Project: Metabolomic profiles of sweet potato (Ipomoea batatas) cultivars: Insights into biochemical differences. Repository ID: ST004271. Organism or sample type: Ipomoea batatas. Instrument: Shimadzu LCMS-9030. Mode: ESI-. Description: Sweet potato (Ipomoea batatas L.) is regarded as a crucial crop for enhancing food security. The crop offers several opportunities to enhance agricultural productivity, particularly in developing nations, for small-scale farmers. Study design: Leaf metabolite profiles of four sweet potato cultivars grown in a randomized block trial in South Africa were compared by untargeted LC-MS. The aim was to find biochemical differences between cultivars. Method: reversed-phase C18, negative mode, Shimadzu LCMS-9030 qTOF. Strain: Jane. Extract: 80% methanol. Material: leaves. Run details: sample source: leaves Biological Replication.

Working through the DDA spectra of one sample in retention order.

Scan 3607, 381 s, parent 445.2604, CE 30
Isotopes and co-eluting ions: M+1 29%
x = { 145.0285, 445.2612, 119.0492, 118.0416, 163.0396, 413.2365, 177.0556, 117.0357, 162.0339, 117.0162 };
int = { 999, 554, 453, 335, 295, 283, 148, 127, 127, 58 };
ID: Fragments: 145.0285 C9H5O2-, 119.0492 C8H7O-. C26H37O6-; most likely C26H38O6 as [M-H]-. No structure assigned. Estimated probability 0.96.

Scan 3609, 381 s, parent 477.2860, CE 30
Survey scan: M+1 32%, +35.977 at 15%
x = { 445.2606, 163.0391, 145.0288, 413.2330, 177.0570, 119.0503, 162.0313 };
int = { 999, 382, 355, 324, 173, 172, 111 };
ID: Ion formula probably C27H41O7-. Estimated probability 0.74.

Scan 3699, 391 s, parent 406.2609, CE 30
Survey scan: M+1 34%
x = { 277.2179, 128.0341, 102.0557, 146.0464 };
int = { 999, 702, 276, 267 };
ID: The ion is C23H36NO5-. Class: Carboxylic acids and derivatives. Estimated probability 1.00.

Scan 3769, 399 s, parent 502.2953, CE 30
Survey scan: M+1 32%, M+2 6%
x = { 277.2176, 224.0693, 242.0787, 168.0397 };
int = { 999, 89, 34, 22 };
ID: Assigned ions: 277.2176 C18H29O2-, 224.0693 C7H15NO5P-. C25H45NO7P-; most likely C25H46NO7P as [M-H]-. No structure assigned. Class: Glycerophospholipids. Estimated probability 0.98.
Ranked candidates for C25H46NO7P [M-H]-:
- CCC=CCC=CCC=CCCCCCCCC(=O)OCC(O)COP(=O)(O)OCCN(C)C: 0.43
- other: 0.57

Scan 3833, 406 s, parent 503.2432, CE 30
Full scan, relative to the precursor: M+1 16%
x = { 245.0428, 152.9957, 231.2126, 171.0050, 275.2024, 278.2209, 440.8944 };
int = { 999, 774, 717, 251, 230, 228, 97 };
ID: Peaks explained: 245.0428 C6H14O8P-, 231.2126 C17H27-, 152.9957 C3H6O5P-. Level 3: LPG 18:4 | C24H41O9P | [M-H]-. Double-bond position and branching are not determined.

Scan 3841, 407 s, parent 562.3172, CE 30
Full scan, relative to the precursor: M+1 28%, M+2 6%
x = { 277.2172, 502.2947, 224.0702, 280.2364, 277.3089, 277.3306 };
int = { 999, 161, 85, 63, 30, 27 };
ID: Fragment formulas: 502.2947 C25H45NO7P-, 277.2172 C18H29O2-. LPC 18:3, C26H48NO7P, [M+HCOO]-; lysophosphatidylcholine by its class-specific fragments.

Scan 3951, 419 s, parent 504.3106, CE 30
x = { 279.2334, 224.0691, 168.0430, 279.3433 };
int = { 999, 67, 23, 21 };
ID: Peaks explained: 279.2334 C18H31O2-, 224.0691 C7H15NO5P-. C25H47NO7P-; most likely C25H48NO7P as [M-H]-. No structure assigned. Class: Glycerophospholipids. Estimated probability 0.99.
Ranked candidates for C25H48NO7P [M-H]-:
- CCCCCC=CCC=CCCCCCCCC(=O)OCC(O)COP(=O)(O)OCCN(C)C (in silico): 0.13
- CCCCCC=CCC=CCCCCCCCC(=O)OC(CO)COP(=O)(O)OCCN(C)C: 0.13
- other: 0.74

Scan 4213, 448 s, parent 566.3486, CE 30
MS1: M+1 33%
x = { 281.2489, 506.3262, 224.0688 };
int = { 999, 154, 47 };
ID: C27H53NO9P-; most likely C26H52NO7P as [M+HCOO]-. No structure assigned. Class: Glycerophospholipids. Estimated probability 0.99.

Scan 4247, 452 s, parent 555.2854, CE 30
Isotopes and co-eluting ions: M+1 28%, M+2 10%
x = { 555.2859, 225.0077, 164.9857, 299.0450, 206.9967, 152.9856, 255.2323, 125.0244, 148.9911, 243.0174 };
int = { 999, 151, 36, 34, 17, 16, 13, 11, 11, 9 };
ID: Fragments: 299.0450 C9H15O9S-, 225.0077 C6H9O7S-, 206.9967 C6H7O6S-, 164.9857 C4H5O5S-. The ion is C25H47O11S-. Class: Glycerolipids. Estimated probability 0.99.

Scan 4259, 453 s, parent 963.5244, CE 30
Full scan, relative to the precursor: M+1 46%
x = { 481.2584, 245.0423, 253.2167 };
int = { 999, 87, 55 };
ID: The ion is C44H85O18P2-. Class: Glycerophospholipids. This ion alone may not settle the call. Estimated probability 0.98.

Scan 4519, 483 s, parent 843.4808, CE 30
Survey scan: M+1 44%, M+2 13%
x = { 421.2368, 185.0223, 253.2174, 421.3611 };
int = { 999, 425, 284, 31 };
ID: The ion is C40H77O14P2-. Class: Glycerophospholipids. This ion alone may not settle the call. Estimated probability 0.91.

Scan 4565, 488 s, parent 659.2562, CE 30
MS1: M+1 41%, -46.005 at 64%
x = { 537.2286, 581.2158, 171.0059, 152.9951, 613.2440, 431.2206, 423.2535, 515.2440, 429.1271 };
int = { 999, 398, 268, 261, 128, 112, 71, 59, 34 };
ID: No confident match or formula.

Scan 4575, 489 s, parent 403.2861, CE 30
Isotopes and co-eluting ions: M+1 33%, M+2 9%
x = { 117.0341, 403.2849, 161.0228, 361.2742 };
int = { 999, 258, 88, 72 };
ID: C25H39O4-; most likely C25H40O4 as [M-H]-. No structure assigned. Estimated probability 0.99.
Ranked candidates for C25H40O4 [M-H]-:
- bis(2-ethylhexyl) 2-phenylpropanedioate, CCCCC(CC)COC(=O)C(C(=O)OCC(CC)CCCC)c1ccccc1: 0.12
- hexadecyl 3-(3,5-dihydroxyphenyl)prop-2-enoate, CCCCCCCCCCCCCCCCOC(=O)C=Cc1cc(O)cc(O)c1: 0.10
- other: 0.78

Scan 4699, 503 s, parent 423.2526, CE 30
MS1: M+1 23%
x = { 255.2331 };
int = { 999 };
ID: C20H40O7P-; most likely C20H41O7P as [M-H]-. No structure assigned. Class: Glycerophospholipids. Estimated probability 0.97.
Ranked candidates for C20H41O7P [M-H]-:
- CCCCCCCCCCCCCCCC(=O)OCC(O)COP(=O)(O)OC: 0.46
- CCCCCCCCCCCCCCCC(=O)OC(CO)COP(=O)(O)OC (in silico): 0.04
- other: 0.50

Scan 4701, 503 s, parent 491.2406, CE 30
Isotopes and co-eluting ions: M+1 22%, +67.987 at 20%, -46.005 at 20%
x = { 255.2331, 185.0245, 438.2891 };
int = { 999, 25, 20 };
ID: The ion is C21H41NaO9P-. Class: Glycerophospholipids. This ion alone may not settle the call. Estimated probability 0.94.

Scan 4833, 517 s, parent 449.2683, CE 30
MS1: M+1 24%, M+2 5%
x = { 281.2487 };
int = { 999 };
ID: C22H42O7P-; most likely C22H43O7P as [M-H]-. No structure assigned. Class: Glycerophospholipids. Estimated probability 0.99.
Ranked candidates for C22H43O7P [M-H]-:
- CCCCCCCCC=CCCCCCCCC(=O)OCC(O)COP(=O)(O)OC: 0.47
- CCCCCCCCC=CCCCCCCCC(=O)OC(CO)COP(=O)(O)OC: 0.17
- (2-methoxy-3-phosphonooxypropyl) (Z)-octadec-9-enoate, CCCCCCCCC=CCCCCCCCC(=O)OCC(COP(=O)(O)O)OC: 0.04
- other: 0.32

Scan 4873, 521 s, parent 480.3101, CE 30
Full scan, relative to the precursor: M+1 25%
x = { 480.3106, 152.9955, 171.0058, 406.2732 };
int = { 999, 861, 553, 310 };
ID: The ion is C23H47NO7P-. Class: Glycerophospholipids. Estimated probability 0.99.

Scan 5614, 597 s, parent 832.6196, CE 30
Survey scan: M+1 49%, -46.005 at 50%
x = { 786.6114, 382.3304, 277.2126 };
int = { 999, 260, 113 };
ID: Assigned ions: 786.6114 C44H84NO10-, 382.3304 C23H44NO3-. The ion is C45H86NO12-. Class: Fatty Acyls. Estimated probability 0.92.
